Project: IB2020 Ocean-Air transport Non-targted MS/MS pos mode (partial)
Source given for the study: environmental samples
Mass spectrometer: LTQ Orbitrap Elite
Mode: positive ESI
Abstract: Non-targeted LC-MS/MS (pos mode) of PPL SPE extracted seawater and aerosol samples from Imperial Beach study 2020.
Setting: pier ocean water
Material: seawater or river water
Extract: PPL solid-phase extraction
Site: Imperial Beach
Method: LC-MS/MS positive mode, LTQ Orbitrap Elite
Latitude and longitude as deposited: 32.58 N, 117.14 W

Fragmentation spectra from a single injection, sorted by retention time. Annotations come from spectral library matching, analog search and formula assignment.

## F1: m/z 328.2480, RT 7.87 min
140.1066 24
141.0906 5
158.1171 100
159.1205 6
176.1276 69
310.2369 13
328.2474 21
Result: [M+H]+ of C18H33NO4; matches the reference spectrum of CC(C)CC1NC(=O)CCCCCCCC(C)OC(=O)CC1O.
Annotated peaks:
140.1066: C8H14NO+
158.1171: C8H16NO2+
176.1276: C8H18NO3+
310.2369: C18H32NO3+ (loss of H2O)
328.2474: precursor

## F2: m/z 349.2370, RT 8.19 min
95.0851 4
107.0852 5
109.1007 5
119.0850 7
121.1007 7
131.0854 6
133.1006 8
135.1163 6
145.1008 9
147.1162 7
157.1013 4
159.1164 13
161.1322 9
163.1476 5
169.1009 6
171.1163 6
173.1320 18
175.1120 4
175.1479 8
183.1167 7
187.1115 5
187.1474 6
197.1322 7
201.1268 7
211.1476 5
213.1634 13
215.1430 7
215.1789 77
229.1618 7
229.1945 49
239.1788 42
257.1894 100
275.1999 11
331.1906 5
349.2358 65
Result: The ion is C21H33O4+.
Annotated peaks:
95.0851: C7H11+
107.0852: C8H11+
109.1007: C8H13+
119.0850: C9H11+
121.1007: C9H13+
131.0854: C10H11+
133.1006: C10H13+
135.1163: C10H15+
145.1008: C11H13+
147.1162: C11H15+
157.1013: C12H13+
159.1164: C12H15+
161.1322: C12H17+
163.1476: C12H19+
169.1009: C13H13+
171.1163: C13H15+
173.1320: C13H17+
175.1120: C12H15O+
175.1479: C13H19+
183.1167: C14H15+
187.1115: C13H15O+
187.1474: C14H19+
201.1268: C14H17O+
213.1634: C16H21+
215.1430: C15H19O+
215.1789: C16H23+
229.1945: C17H25+
239.1788: C18H23+
257.1894: C18H25O+ (loss of C3H8O3)
275.1999: C18H27O2+ (loss of C3H6O2)
349.2358: precursor

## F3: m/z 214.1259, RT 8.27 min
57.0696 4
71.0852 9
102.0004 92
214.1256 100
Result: Best structure, with high confidence: Octhilinone, CCCCCCCCn1sccc1=O (C11H19NOS, [M+H]+).
Candidates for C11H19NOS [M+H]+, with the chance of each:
Octhilinone, CCCCCCCCn1sccc1=O: 0.97
other: 0.03
Annotated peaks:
57.0696: C4H9+ from *CCCC
71.0852: C5H11+ from *CCCCC
102.0004: C3H4NOS+
214.1256: precursor

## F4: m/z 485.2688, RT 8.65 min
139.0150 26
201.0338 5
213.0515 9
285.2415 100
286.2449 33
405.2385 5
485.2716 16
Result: No annotation.

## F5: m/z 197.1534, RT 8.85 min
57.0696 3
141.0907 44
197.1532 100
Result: C12H21O2+; most likely C12H20O2 as [M+H]+. No structure assigned.
Candidates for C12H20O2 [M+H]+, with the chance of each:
2-tert-butyl-5,5-dimethylcyclohexane-1,3-dione, CC1(C)CC(=O)C(C(C)(C)C)C(=O)C1: 0.12
other: 0.88
Annotated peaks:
57.0696: C4H9+
141.0907: C8H13O2+ (loss of C4H8)
197.1532: precursor

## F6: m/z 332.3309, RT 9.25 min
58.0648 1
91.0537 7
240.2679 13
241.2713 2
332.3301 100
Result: [M]+ of C23H42N: Benzyl-dimethyl-tetradecylammonium, CCCCCCCCCCCCCC[N+](C)(C)Cc1ccccc1, or an isomer much like it. Class: Benzene and substituted derivatives.
Candidates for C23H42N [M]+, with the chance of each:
Benzyl-dimethyl-tetradecylammonium, CCCCCCCCCCCCCC[N+](C)(C)Cc1ccccc1: 0.95
other: 0.05
Annotated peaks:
58.0648: C3H8N+
91.0537: C7H7+
240.2679: C16H34N+ (loss of C7H8)
332.3301: precursor

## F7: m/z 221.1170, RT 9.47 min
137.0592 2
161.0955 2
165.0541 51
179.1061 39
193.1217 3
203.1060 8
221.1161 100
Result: The ion is C13H17O3+.
Annotated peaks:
137.0592: C8H9O2+ (loss of C5H8O)
161.0955: C11H13O+ (loss of C2H4O2)
165.0541: C9H9O3+ (loss of C4H8)
179.1061: C11H15O2+ (loss of C2H2O)
193.1217: C12H17O2+ (loss of CO)
203.1060: C13H15O2+ (loss of H2O)
221.1161: precursor

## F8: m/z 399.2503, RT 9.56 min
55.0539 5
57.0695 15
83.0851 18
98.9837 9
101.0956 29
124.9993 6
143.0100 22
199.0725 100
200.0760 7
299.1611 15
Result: Neutral formula C18H39O7P ([M+H]+); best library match Tri(butoxyethyl)phosphate, SMILES CCCCOCCOP(=O)(OCCOCCCC)OCCOCCCC. Compound class: Organic acids and derivatives / Organic phosphoric acids and derivatives.
Annotated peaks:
57.0695: C4H9+
83.0851: C6H11+
98.9837: H4O4P+
101.0956: C6H13O+
124.9993: C2H6O4P+
143.0100: C2H8O5P+
199.0725: C6H16O5P+
299.1611: C12H28O6P+

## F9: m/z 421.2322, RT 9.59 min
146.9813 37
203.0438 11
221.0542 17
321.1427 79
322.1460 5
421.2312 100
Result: C18H39NaO7P+; most likely C18H39O7P as [M+Na]+. No structure assigned. Class: Organic phosphoric acids and derivatives.
Candidates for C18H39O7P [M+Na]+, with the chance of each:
Tri(butoxyethyl)phosphate, CCCCOCCOP(=O)(OCCOCCCC)OCCOCCCC: 0.17
other: 0.83
Annotated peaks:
146.9813: C2H5NaO4P+
203.0438: C6H13NaO4P+
221.0542: C6H15NaO5P+
321.1427: C12H27NaO6P+
421.2312: precursor

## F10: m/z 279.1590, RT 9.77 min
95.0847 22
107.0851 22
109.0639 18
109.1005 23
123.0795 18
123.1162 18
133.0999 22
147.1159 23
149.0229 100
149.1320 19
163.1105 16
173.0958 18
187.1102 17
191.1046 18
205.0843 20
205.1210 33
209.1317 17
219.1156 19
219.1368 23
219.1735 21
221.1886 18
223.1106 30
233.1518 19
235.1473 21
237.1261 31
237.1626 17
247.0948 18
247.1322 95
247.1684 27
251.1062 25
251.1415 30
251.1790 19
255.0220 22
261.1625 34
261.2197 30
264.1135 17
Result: The ion is C16H23O4+.
Candidates, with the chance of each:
Dibutyl phthalate, CCCCOC(=O)c1ccccc1C(=O)OCCCC as [M+H]+: 0.10
COC1(C)CC2=C(C(O)OC2=O)C(O)C2CC(C)(C)CC21 as [M+H-H2O]+: 0.04
Diisobutyl phthalate, CC(C)COC(=O)c1ccccc1C(=O)OCC(C)C as [M+H]+: 0.03
other: 0.83
Annotated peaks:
95.0847: C7H11+
107.0851: C8H11+
109.0639: C7H9O+
109.1005: C8H13+
123.0795: C8H11O+
123.1162: C9H15+
133.0999: C10H13+
147.1159: C11H15+
149.0229: C8H5O3+
149.1320: C11H17+
163.1105: C11H15O+
173.0958: C12H13O+
187.1102: C13H15O+ (loss of C3H8O3)
205.0843: C12H13O3+ (loss of C4H10O)
205.1210: C13H17O2+ (loss of C3H6O2)
219.1368: C14H19O2+ (loss of C2H4O2)
233.1518: C15H21O2+ (loss of CH2O2)
247.1322: C15H19O3+ (loss of CH4O)

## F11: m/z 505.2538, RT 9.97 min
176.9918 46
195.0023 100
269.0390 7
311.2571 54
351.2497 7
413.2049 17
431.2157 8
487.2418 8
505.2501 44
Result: [M+Na]+ of LPG 16:1, C22H43O9P.
Annotated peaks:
176.9918: C3H7NaO5P+
195.0023: C3H9NaO6P+
269.0390: C6H15NaO8P+
311.2571: C19H35O3+
351.2497: C19H36NaO4+
413.2049: C19H35NaO6P+ (loss of C3H8O3)
431.2157: C19H37NaO7P+ (loss of C3H6O2)
487.2418: C22H41NaO8P+ (loss of H2O)
505.2501: precursor

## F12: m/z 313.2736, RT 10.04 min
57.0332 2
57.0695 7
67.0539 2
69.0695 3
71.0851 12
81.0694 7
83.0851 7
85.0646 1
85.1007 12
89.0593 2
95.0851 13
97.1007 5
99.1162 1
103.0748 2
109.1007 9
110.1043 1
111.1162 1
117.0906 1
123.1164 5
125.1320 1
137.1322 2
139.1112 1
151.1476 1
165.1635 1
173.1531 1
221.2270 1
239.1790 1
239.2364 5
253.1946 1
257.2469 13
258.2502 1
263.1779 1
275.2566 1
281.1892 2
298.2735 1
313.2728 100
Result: The ion is C19H37O3+. Class: Glycerolipids.
Annotated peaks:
57.0332: C3H5O+
57.0695: C4H9+
67.0539: C5H7+
69.0695: C5H9+
71.0851: C5H11+
81.0694: C6H9+
83.0851: C6H11+
85.0646: C5H9O+
85.1007: C6H13+
95.0851: C7H11+
97.1007: C7H13+
99.1162: C7H15+
103.0748: C5H11O2+
109.1007: C8H13+
111.1162: C8H15+
117.0906: C6H13O2+
123.1164: C9H15+
125.1320: C9H17+
137.1322: C10H17+
139.1112: C9H15O+
151.1476: C11H19+
165.1635: C12H21+
173.1531: C10H21O2+
239.2364: C16H31O+ (loss of C3H6O2)
257.2469: C16H33O2+ (loss of C3H4O)
275.2566: C16H35O3+ (loss of C3H2)
313.2728: precursor

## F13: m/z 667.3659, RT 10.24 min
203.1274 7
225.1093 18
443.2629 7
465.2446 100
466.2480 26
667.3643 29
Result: C33H56NaO12+; most likely C33H56O12 as [M+Na]+. No structure assigned. Class: Glycerolipids.
Candidates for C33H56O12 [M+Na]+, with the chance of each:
COC(=O)CCCCCCCC(=O)OCC(COC(=O)CCCCCCCC(=O)OC)OC(=O)CCCCCCCC(=O)OC (in silico): 0.20
other: 0.80
Annotated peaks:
203.1274: C10H19O4+
225.1093: C10H18NaO4+
443.2629: C23H39O8+
465.2446: C23H38NaO8+
667.3643: precursor

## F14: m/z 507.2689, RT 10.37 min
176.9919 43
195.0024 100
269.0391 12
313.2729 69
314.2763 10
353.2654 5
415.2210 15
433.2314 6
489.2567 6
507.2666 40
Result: [M+Na]+ of LPG 16:0, C22H45O9P.
Annotated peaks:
176.9919: C3H7NaO5P+
195.0024: C3H9NaO6P+
269.0391: C6H15NaO8P+
313.2729: C19H37O3+
353.2654: C19H38NaO4+
415.2210: C19H37NaO6P+ (loss of C3H8O3)
433.2314: C19H39NaO7P+ (loss of C3H6O2)
489.2567: C22H43NaO8P+ (loss of H2O)
507.2666: precursor

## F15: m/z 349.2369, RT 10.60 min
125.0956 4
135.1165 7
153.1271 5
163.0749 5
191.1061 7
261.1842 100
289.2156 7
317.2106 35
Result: The ion is C21H33O4+.
Annotated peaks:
125.0956: C8H13O+
135.1165: C10H15+
153.1271: C10H17O+
163.0749: C10H11O2+
191.1061: C12H15O2+
261.1842: C17H25O2+ (loss of C4H8O2)
289.2156: C19H29O2+ (loss of C2H4O2)
317.2106: C20H29O3+ (loss of CH4O)

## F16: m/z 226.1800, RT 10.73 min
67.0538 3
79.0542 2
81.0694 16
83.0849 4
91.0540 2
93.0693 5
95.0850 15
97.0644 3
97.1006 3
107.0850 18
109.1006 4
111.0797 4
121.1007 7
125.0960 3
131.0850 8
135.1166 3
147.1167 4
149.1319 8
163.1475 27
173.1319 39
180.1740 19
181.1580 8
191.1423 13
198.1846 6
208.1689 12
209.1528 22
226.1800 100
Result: The ion is C13H24NO2+.
Annotated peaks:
67.0538: C5H7+
79.0542: C6H7+
81.0694: C6H9+
83.0849: C6H11+
91.0540: C7H7+
93.0693: C7H9+
95.0850: C7H11+
97.0644: C6H9O+
97.1006: C7H13+
107.0850: C8H11+
109.1006: C8H13+
111.0797: C7H11O+
121.1007: C9H13+
125.0960: C8H13O+
131.0850: C10H11+ (loss of C3H13NO2)
135.1166: C10H15+ (loss of C3H9NO2)
147.1167: C11H15+ (loss of C2H9NO2)
149.1319: C11H17+ (loss of C2H7NO2)
163.1475: C12H19+ (loss of CH5NO2)
173.1319: C13H17+ (loss of 2 H2O + NH3)
180.1740: C12H22N+ (loss of CH2O2)
181.1580: C12H21O+ (loss of CH3NO)
191.1423: C13H19O+ (loss of H2O + NH3)
198.1846: C12H24NO+ (loss of CO)
208.1689: C13H22NO+ (loss of H2O)
209.1528: C13H21O2+ (loss of NH3)
226.1800: precursor

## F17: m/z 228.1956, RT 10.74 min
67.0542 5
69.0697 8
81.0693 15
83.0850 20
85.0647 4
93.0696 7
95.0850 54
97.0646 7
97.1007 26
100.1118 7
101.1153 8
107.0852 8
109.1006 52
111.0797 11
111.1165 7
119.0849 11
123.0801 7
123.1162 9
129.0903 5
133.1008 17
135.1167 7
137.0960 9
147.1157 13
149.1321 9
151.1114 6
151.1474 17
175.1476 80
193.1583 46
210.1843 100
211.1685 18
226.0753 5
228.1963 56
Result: The ion is C13H26NO2+. Class: Fatty Acyls.
Annotated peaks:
67.0542: C5H7+
69.0697: C5H9+
81.0693: C6H9+
83.0850: C6H11+
85.0647: C5H9O+
93.0696: C7H9+
95.0850: C7H11+
97.0646: C6H9O+
97.1007: C7H13+
100.1118: C6H14N+
107.0852: C8H11+
109.1006: C8H13+
111.0797: C7H11O+
111.1165: C8H15+
119.0849: C9H11+
123.0801: C8H11O+
123.1162: C9H15+
129.0903: C7H13O2+ (loss of C6H13N)
133.1008: C10H13+ (loss of C3H13NO2)
135.1167: C10H15+ (loss of C3H11NO2)
147.1157: C11H15+ (loss of C2H11NO2)
149.1321: C11H17+ (loss of C2H9NO2)
151.1114: C10H15O+ (loss of C3H11NO)
151.1474: C11H19+ (loss of C2H7NO2)
175.1476: C13H19+ (loss of 2 H2O + NH3)
193.1583: C13H21O+ (loss of H2O + NH3)
210.1843: C13H24NO+ (loss of H2O)
211.1685: C13H23O2+ (loss of NH3)
228.1963: precursor

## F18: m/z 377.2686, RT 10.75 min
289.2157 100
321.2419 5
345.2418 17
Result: Ion formula probably C23H37O4+.
Annotated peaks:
289.2157: C19H29O2+ (loss of C4H8O2)
321.2419: C20H33O3+ (loss of C3H4O)
345.2418: C22H33O3+ (loss of CH4O)
